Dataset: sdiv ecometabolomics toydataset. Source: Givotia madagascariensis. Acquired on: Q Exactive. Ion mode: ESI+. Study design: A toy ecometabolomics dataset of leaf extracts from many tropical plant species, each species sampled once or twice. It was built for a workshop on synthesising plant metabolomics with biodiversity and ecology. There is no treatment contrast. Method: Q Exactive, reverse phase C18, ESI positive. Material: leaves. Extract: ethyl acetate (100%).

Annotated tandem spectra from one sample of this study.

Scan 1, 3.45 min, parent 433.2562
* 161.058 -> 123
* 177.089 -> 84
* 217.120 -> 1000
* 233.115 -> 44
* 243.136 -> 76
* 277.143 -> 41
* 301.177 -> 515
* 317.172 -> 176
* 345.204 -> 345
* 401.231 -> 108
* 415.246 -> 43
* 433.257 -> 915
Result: Likely formula C23H38O6 ([M+Na]+, ion C23H38NaO6+).
Peak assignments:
  161.058 = C8H10NaO2+
  177.089 = C9H14NaO2+
  217.120 = C12H18NaO2+
  233.115 = C12H18NaO3+
  243.136 = C14H20NaO2+
  277.143 = C14H22NaO4+
  301.177 = C17H26NaO3+
  317.172 = C17H26NaO4+
  345.204 = C19H30NaO4+ loss of C4H8O2
  401.231 = C22H34NaO5+ loss of CH4O
  415.246 = C23H36NaO5+ loss of H2O
  433.257 = precursor

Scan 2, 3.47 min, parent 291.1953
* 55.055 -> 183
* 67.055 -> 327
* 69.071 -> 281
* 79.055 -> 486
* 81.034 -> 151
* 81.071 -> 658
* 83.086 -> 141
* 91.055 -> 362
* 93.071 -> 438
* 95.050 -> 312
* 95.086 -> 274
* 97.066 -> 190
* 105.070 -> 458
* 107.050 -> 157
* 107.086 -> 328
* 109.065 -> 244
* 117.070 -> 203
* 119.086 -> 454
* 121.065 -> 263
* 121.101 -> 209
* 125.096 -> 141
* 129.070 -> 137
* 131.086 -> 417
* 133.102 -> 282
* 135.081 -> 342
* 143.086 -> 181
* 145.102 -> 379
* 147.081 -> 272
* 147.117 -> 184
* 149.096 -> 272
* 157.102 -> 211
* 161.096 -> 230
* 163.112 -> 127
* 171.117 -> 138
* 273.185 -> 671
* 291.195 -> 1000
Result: Ion formula C18H27O3+; adduct and structure open.
Peak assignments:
  55.055 = C4H7+
  67.055 = C5H7+
  69.071 = C5H9+
  79.055 = C6H7+
  81.034 = C5H5O+
  81.071 = C6H9+
  83.086 = C6H11+
  91.055 = C7H7+
  93.071 = C7H9+
  95.050 = C6H7O+
  95.086 = C7H11+
  97.066 = C6H9O+
  105.070 = C8H9+
  107.050 = C7H7O+
  107.086 = C8H11+
  109.065 = C7H9O+
  117.070 = C9H9+
  119.086 = C9H11+
  121.065 = C8H9O+
  121.101 = C9H13+
  125.096 = C8H13O+
  129.070 = C10H9+
  131.086 = C10H11+
  133.102 = C10H13+
  135.081 = C9H11O+
  143.086 = C11H11+
  145.102 = C11H13+
  147.081 = C10H11O+
  147.117 = C11H15+
  149.096 = C10H13O+
  157.102 = C12H13+
  161.096 = C11H13O+
  163.112 = C11H15O+
  171.117 = C13H15+
  273.185 = C18H25O2+ loss of H2O
  291.195 = precursor

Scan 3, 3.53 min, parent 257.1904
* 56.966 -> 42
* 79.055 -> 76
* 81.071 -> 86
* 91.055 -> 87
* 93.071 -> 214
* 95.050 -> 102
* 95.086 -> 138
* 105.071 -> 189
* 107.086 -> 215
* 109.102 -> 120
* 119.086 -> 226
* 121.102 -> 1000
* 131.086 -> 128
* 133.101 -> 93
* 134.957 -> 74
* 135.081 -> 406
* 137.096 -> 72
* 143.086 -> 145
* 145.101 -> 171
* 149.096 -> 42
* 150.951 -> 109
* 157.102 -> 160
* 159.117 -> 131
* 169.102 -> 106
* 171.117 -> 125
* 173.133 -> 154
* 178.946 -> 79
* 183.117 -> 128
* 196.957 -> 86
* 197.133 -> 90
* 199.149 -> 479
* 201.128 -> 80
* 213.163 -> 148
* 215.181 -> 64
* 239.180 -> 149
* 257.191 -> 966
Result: Ion formula C18H25O+; adduct and structure open.
Peak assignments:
  79.055 = C6H7+
  81.071 = C6H9+
  91.055 = C7H7+
  93.071 = C7H9+
  95.050 = C6H7O+
  95.086 = C7H11+
  105.071 = C8H9+
  107.086 = C8H11+
  109.102 = C8H13+
  119.086 = C9H11+
  121.102 = C9H13+
  131.086 = C10H11+
  133.101 = C10H13+
  135.081 = C9H11O+
  137.096 = C9H13O+
  143.086 = C11H11+
  145.101 = C11H13+
  157.102 = C12H13+
  159.117 = C12H15+ loss of C6H10O
  169.102 = C13H13+ loss of C5H12O
  171.117 = C13H15+ loss of C5H10O
  173.133 = C13H17+ loss of C5H8O
  183.117 = C14H15+ loss of C4H10O
  197.133 = C15H17+ loss of C3H8O
  199.149 = C15H19+ loss of C3H6O
  201.128 = C14H17O+ loss of C4H8
  215.181 = C16H23+ loss of C2H2O
  239.180 = C18H23+ loss of H2O
  257.191 = precursor

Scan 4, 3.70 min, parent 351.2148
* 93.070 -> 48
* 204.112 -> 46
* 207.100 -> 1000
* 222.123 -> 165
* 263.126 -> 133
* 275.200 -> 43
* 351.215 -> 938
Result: Likely formula C18H32O5 ([M+Na]+, ion C18H32NaO5+).
Peak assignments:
  93.070 = C7H9+
  207.100 = C10H16NaO3+
  263.126 = C13H20NaO4+ loss of C5H12O
  275.200 = C16H28NaO2+ loss of C2H4O3
  351.215 = precursor

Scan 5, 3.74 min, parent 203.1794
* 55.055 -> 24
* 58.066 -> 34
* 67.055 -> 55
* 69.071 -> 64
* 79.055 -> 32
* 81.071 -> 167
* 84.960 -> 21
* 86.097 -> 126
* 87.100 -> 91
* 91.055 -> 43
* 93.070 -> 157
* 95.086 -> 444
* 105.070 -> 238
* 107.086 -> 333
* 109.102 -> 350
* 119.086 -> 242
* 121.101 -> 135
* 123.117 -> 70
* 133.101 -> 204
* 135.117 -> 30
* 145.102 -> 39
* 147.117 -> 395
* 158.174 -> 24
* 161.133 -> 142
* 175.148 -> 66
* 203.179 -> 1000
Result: Formula only (level 4): ion C15H23+; adduct uncertain.
Peak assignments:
  55.055 = C4H7+
  67.055 = C5H7+
  69.071 = C5H9+
  79.055 = C6H7+
  81.071 = C6H9+
  91.055 = C7H7+
  93.070 = C7H9+
  95.086 = C7H11+
  105.070 = C8H9+ loss of C7H14
  107.086 = C8H11+ loss of C7H12
  109.102 = C8H13+ loss of C7H10
  119.086 = C9H11+ loss of C6H12
  121.101 = C9H13+ loss of C6H10
  123.117 = C9H15+ loss of C6H8
  133.101 = C10H13+ loss of C5H10
  135.117 = C10H15+ loss of C5H8
  145.102 = C11H13+ loss of C4H10
  147.117 = C11H15+ loss of C4H8
  161.133 = C12H17+ loss of C3H6
  175.148 = C13H19+ loss of C2H4
  203.179 = precursor

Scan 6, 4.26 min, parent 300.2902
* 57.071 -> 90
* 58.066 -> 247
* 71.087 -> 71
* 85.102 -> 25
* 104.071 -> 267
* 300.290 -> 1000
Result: Ion formula C18H38NO2+; adduct and structure open.
Peak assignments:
  57.071 = C4H9+
  58.066 = C3H8N+
  71.087 = C5H11+
  85.102 = C6H13+
  104.071 = C4H10NO2+
  300.290 = precursor
Ranked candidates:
  6% laurcetium, CCCCCCCCCCCC[N+](C)(C)CC(=O)OCC as [M]+
  4% carboxymethyl-dimethyl-tetradecylazanium, CCCCCCCCCCCCCC[N+](C)(C)CC(=O)O as [M+H]+
  90% something else

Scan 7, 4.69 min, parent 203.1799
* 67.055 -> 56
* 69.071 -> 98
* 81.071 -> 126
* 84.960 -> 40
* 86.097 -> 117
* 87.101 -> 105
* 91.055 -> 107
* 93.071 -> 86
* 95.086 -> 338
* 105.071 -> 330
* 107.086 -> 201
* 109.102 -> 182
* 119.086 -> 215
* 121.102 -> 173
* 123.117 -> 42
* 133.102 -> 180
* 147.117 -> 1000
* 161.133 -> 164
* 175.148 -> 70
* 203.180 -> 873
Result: Formula only (level 4): ion C15H23+; adduct uncertain.
Peak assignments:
  67.055 = C5H7+
  69.071 = C5H9+
  81.071 = C6H9+
  91.055 = C7H7+
  93.071 = C7H9+
  95.086 = C7H11+
  105.071 = C8H9+ loss of C7H14
  107.086 = C8H11+ loss of C7H12
  109.102 = C8H13+ loss of C7H10
  119.086 = C9H11+ loss of C6H12
  121.102 = C9H13+ loss of C6H10
  123.117 = C9H15+ loss of C6H8
  133.102 = C10H13+ loss of C5H10
  147.117 = C11H15+ loss of C4H8
  161.133 = C12H17+ loss of C3H6
  175.148 = C13H19+ loss of C2H4
  203.180 = precursor

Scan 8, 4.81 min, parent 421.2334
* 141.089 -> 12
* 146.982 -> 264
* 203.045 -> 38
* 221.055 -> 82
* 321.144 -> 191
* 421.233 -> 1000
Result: Likely formula C18H39O7P ([M+Na]+, ion C18H39NaO7P+).
Peak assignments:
  141.089 = C6H14NaO2+
  146.982 = C2H5NaO4P+
  203.045 = C6H13NaO4P+
  221.055 = C6H15NaO5P+
  321.144 = C12H27NaO6P+
  421.233 = precursor
Ranked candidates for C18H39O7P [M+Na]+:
  17% Tri(butoxyethyl)phosphate, CCCCOCCOP(=O)(OCCOCCCC)OCCOCCCC
  83% something else

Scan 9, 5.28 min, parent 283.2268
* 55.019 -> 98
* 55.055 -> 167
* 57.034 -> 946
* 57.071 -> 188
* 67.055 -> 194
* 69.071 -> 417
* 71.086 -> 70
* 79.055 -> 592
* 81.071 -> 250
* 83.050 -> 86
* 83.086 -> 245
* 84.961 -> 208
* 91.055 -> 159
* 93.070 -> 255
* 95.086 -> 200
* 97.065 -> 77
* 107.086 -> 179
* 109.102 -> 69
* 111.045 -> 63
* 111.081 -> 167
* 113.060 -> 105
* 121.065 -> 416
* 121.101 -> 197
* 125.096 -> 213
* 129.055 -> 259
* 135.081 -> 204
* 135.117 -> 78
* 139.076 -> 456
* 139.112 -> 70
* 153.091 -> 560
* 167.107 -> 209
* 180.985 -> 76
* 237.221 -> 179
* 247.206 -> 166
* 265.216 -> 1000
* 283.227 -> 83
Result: Ion formula C17H31O3+; adduct and structure open.
Peak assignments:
  55.019 = C3H3O+
  55.055 = C4H7+
  57.034 = C3H5O+
  57.071 = C4H9+
  67.055 = C5H7+
  69.071 = C5H9+
  71.086 = C5H11+
  79.055 = C6H7+
  81.071 = C6H9+
  83.050 = C5H7O+
  83.086 = C6H11+
  91.055 = C7H7+
  93.070 = C7H9+
  95.086 = C7H11+
  97.065 = C6H9O+
  107.086 = C8H11+
  109.102 = C8H13+
  111.045 = C6H7O2+
  111.081 = C7H11O+
  113.060 = C6H9O2+
  121.065 = C8H9O+
  121.101 = C9H13+
  125.096 = C8H13O+
  129.055 = C6H9O3+
  135.081 = C9H11O+
  135.117 = C10H15+
  139.076 = C8H11O2+
  139.112 = C9H15O+
  153.091 = C9H13O2+
  167.107 = C10H15O2+
  237.221 = C16H29O+ loss of CH2O2
  247.206 = C17H27O+ loss of 2 H2O
  265.216 = C17H29O2+ loss of H2O
  283.227 = precursor
Ranked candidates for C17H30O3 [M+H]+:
  17% 4-hydroxy-5-methyl-2-undecyl-2,3-dihydropyran-6-one, CCCCCCCCCCCC1CC(O)=C(C)C(=O)O1
  14% Listenolide, CCCCCCCCCCCC=C1C(=O)OC(C)C1O
  6% 5-hydroxy-3,4-dimethyl-5-undecylfuran-2-one, CCCCCCCCCCCC1(O)OC(=O)C(C)=C1C
  6% CCCCCCCCCCC1CC(OC)=C(C)C(=O)O1 (in silico)
  57% something else

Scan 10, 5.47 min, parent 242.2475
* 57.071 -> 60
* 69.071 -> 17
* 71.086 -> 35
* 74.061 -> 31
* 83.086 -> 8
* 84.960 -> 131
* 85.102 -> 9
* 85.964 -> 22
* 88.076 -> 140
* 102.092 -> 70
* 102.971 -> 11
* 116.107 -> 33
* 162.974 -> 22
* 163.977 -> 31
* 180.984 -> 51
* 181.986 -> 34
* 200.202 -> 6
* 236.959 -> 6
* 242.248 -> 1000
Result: Likely formula C15H31NO ([M+H]+, ion C15H32NO+).
Peak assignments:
  57.071 = C4H9+
  69.071 = C5H9+
  71.086 = C5H11+
  74.061 = C3H8NO+
  83.086 = C6H11+
  85.102 = C6H13+
  88.076 = C4H10NO+
  102.092 = C5H12NO+
  116.107 = C6H14NO+
  200.202 = C12H26NO+ loss of C3H6
  242.248 = precursor
Ranked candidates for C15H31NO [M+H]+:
  39% Pentadecanamide, CCCCCCCCCCCCCCC(N)=O
  61% something else

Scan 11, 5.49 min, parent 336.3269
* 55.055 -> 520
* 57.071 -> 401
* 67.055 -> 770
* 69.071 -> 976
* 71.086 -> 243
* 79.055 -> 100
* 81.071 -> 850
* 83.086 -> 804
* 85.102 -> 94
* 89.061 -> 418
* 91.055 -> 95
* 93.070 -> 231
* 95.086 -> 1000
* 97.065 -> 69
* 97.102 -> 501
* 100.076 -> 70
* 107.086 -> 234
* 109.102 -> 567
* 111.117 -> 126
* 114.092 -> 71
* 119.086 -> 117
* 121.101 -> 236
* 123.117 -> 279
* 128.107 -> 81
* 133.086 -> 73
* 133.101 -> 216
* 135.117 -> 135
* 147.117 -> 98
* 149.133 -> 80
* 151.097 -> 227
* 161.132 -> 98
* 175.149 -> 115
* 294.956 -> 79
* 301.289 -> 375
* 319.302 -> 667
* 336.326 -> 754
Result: Ion formula C22H42NO+; adduct and structure open.
Peak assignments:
  55.055 = C4H7+
  57.071 = C4H9+
  67.055 = C5H7+
  69.071 = C5H9+
  71.086 = C5H11+
  79.055 = C6H7+
  81.071 = C6H9+
  83.086 = C6H11+
  85.102 = C6H13+
  91.055 = C7H7+
  93.070 = C7H9+
  95.086 = C7H11+
  97.065 = C6H9O+
  97.102 = C7H13+
  100.076 = C5H10NO+
  107.086 = C8H11+
  109.102 = C8H13+
  111.117 = C8H15+
  114.092 = C6H12NO+
  119.086 = C9H11+
  121.101 = C9H13+
  123.117 = C9H15+
  128.107 = C7H14NO+
  133.101 = C10H13+
  135.117 = C10H15+
  147.117 = C11H15+
  149.133 = C11H17+
  175.149 = C13H19+
  301.289 = C22H37+ loss of H2O + NH3
  319.302 = C22H39O+ loss of NH3
  336.326 = precursor

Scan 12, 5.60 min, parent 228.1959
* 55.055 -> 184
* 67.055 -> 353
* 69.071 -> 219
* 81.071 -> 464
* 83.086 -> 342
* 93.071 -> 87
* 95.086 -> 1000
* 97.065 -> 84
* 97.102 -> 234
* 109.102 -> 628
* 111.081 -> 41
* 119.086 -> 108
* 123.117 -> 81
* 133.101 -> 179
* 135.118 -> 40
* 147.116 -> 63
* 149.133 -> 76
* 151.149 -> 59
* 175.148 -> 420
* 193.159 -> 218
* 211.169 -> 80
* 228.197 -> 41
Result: Ion formula C13H26NO2+; adduct and structure open.
Peak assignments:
  55.055 = C4H7+
  67.055 = C5H7+
  69.071 = C5H9+
  81.071 = C6H9+
  83.086 = C6H11+
  93.071 = C7H9+
  95.086 = C7H11+
  97.065 = C6H9O+
  97.102 = C7H13+
  109.102 = C8H13+
  111.081 = C7H11O+
  119.086 = C9H11+
  123.117 = C9H15+
  133.101 = C10H13+ loss of C3H13NO2
  135.118 = C10H15+ loss of C3H11NO2
  149.133 = C11H17+ loss of C2H9NO2
  151.149 = C11H19+ loss of C2H7NO2
  175.148 = C13H19+ loss of 2 H2O + NH3
  193.159 = C13H21O+ loss of H2O + NH3
  211.169 = C13H23O2+ loss of NH3
  228.197 = precursor

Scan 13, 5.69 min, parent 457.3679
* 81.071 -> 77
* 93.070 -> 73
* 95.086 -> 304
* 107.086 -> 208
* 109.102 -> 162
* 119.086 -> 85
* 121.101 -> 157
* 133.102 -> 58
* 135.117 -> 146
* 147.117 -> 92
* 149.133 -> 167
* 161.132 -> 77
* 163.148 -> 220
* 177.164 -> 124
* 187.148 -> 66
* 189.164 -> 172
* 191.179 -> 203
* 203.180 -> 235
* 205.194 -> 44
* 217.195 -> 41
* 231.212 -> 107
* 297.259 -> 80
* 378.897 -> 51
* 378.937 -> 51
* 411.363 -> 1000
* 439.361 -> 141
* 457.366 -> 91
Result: Likely formula C30H48O3 ([M+H]+, ion C30H49O3+).
Peak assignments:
  81.071 = C6H9+
  93.070 = C7H9+
  95.086 = C7H11+
  107.086 = C8H11+
  109.102 = C8H13+
  119.086 = C9H11+
  121.101 = C9H13+
  133.102 = C10H13+
  135.117 = C10H15+
  147.117 = C11H15+
  149.133 = C11H17+
  163.148 = C12H19+
  177.164 = C13H21+
  187.148 = C14H19+
  189.164 = C14H21+
  191.179 = C14H23+
  203.180 = C15H23+
  217.195 = C16H25+
  231.212 = C17H27+
  297.259 = C22H33+
  411.363 = C29H47O+ loss of CH2O2
  439.361 = C30H47O2+ loss of H2O
  457.366 = precursor
Ranked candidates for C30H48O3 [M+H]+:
  30% Oleanolic acid, CC1(C)CCC2(C(=O)O)CCC3(C)C(=CCC4C5(C)CCC(O)C(C)(C)C5CCC43C)C2C1
  15% Ursolic acid, CC1CCC2(C(=O)O)CCC3(C)C(=CCC4C5(C)CCC(O)C(C)(C)C5CCC43C)C2C1C
  8% CC(C)=C1CCC2(C(=O)O)CCC3(C)C(CCC4C5(C)CCC(O)C(C)(C)C5CCC43C)C12
  4% 28-oxoallobetulin, CC1(C)CCC23CCC4(C)C(CCC5C6(C)CCC(O)C(C)(C)C6CCC54C)C2C1OC3=O
  3% Maprounic acid, CC1(C)CCC2(C(=O)O)CC=C3C(C)(CCC4C3(C)CCC3C(C)(C)C(O)CCC43C)C2C1
  40% something else

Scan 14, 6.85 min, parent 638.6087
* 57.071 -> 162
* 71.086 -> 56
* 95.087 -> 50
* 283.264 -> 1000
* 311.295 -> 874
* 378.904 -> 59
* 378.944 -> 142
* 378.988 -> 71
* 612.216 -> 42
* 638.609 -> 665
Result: Ion formula C40H80NO4+; adduct and structure open.
Peak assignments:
  57.071 = C4H9+
  71.086 = C5H11+
  95.087 = C7H11+
  283.264 = C18H35O2+
  311.295 = C20H39O2+
  638.609 = precursor

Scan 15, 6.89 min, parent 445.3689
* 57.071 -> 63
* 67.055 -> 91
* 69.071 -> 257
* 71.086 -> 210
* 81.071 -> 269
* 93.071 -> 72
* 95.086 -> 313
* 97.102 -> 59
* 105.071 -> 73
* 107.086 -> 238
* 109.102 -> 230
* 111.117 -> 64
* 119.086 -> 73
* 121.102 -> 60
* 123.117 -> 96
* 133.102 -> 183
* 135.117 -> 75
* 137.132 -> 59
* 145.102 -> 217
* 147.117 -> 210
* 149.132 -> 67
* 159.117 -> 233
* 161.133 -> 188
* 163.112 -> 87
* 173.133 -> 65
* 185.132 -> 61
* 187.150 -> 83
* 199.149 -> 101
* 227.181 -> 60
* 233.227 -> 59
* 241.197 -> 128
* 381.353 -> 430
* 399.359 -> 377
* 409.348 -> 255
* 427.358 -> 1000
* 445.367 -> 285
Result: Ion formula C29H49O3+; adduct and structure open.
Peak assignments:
  57.071 = C4H9+
  67.055 = C5H7+
  69.071 = C5H9+
  71.086 = C5H11+
  81.071 = C6H9+
  93.071 = C7H9+
  95.086 = C7H11+
  97.102 = C7H13+
  105.071 = C8H9+
  107.086 = C8H11+
  109.102 = C8H13+
  111.117 = C8H15+
  119.086 = C9H11+
  121.102 = C9H13+
  123.117 = C9H15+
  133.102 = C10H13+
  135.117 = C10H15+
  137.132 = C10H17+
  145.102 = C11H13+
  147.117 = C11H15+
  149.132 = C11H17+
  159.117 = C12H15+
  161.133 = C12H17+
  163.112 = C11H15O+
  173.133 = C13H17+
  185.132 = C14H17+
  187.150 = C14H19+
  199.149 = C15H19+
  227.181 = C17H23+
  233.227 = C17H29+
  241.197 = C18H25+
  381.353 = C28H45+ loss of CH2O2 + H2O
  409.348 = C29H45O+ loss of 2 H2O
  427.358 = C29H47O2+ loss of H2O
  445.367 = precursor

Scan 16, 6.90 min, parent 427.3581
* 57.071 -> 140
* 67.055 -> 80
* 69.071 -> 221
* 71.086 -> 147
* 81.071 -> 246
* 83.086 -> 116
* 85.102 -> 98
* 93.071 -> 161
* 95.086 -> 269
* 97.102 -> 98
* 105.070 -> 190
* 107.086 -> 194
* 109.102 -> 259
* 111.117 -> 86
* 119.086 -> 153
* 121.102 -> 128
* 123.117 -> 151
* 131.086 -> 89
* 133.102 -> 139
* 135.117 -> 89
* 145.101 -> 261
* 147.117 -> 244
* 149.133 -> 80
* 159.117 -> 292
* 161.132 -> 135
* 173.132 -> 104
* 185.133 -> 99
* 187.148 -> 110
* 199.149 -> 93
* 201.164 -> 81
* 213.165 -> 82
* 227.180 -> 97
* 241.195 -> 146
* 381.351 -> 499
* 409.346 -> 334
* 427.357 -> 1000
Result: Ion formula C29H47O2+; adduct and structure open.
Peak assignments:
  57.071 = C4H9+
  67.055 = C5H7+
  69.071 = C5H9+
  71.086 = C5H11+
  81.071 = C6H9+
  83.086 = C6H11+
  85.102 = C6H13+
  93.071 = C7H9+
  95.086 = C7H11+
  97.102 = C7H13+
  105.070 = C8H9+
  107.086 = C8H11+
  109.102 = C8H13+
  111.117 = C8H15+
  119.086 = C9H11+
  121.102 = C9H13+
  123.117 = C9H15+
  131.086 = C10H11+
  133.102 = C10H13+
  135.117 = C10H15+
  145.101 = C11H13+
  147.117 = C11H15+
  149.133 = C11H17+
  159.117 = C12H15+
  173.132 = C13H17+
  185.133 = C14H17+
  187.148 = C14H19+
  199.149 = C15H19+
  201.164 = C15H21+
  213.165 = C16H21+
  227.180 = C17H23+
  241.195 = C18H25+
  381.351 = C28H45+ loss of CH2O2
  427.357 = precursor

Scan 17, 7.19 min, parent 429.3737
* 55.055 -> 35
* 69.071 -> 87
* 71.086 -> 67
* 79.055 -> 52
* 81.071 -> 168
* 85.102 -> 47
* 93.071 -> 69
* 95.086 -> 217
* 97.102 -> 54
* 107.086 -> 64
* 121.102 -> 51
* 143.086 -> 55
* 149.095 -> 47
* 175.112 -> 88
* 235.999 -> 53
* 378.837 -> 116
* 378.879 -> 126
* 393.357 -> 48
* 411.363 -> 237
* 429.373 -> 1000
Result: Ion formula C29H49O2+; adduct and structure open.
Peak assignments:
  55.055 = C4H7+
  69.071 = C5H9+
  71.086 = C5H11+
  79.055 = C6H7+
  81.071 = C6H9+
  85.102 = C6H13+
  93.071 = C7H9+
  95.086 = C7H11+
  97.102 = C7H13+
  107.086 = C8H11+
  121.102 = C9H13+
  143.086 = C11H11+
  175.112 = C12H15O+
  411.363 = C29H47O+ loss of H2O
  429.373 = precursor

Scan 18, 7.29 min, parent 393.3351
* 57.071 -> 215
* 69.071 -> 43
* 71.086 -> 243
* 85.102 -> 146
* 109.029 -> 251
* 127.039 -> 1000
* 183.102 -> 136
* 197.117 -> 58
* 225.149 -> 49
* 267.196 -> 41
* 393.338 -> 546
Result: Ion formula C25H45O3+; adduct and structure open.
Peak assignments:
  57.071 = C4H9+
  69.071 = C5H9+
  71.086 = C5H11+
  85.102 = C6H13+
  109.029 = C6H5O2+
  127.039 = C6H7O3+
  183.102 = C10H15O3+
  225.149 = C13H21O3+
  267.196 = C16H27O3+
  393.338 = precursor
